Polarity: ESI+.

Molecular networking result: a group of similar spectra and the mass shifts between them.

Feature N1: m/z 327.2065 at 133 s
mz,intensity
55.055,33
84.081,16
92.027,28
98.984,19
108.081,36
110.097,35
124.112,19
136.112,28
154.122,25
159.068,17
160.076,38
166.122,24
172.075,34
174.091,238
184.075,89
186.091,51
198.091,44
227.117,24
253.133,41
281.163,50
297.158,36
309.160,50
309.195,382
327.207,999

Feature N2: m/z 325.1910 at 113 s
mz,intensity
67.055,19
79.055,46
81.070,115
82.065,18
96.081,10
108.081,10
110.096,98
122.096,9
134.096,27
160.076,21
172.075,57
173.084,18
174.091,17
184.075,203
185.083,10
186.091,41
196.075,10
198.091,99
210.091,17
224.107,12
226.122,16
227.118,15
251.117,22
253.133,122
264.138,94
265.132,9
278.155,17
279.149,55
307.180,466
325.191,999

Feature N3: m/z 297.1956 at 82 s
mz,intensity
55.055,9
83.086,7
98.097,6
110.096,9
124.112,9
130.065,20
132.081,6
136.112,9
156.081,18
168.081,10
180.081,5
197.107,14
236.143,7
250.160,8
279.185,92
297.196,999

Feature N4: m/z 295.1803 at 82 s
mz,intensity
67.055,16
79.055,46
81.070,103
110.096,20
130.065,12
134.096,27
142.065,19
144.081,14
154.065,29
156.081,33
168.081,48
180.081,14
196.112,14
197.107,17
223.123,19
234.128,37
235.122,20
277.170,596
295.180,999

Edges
N1 = N2 +H2 (2.016)
N2 = N4 +CH2O (30.011)
N3 = N4 +H2 (2.015)

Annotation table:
N1: Tentative: hydroquinidine (C20H26N2O2, [M+H]+), CCC1CN2CCC1CC2C(O)c1ccnc2ccc(OC)cc12, or a close isomer.
N2: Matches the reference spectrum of Quinidine. Formula C20H24N2O2, ion [M+H]+, structure C=CC1CN2CCC1CC2C(O)c1ccnc2ccc(OC)cc12.
N4: cinchonine, C19H22N2O, [M+H]+, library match (level 2). SMILES C=CC1CN2CCC1CC2C(O)c1ccnc2ccccc12
N3: The ion is C19H25N2O+. Likely class: Quinolines and derivatives.
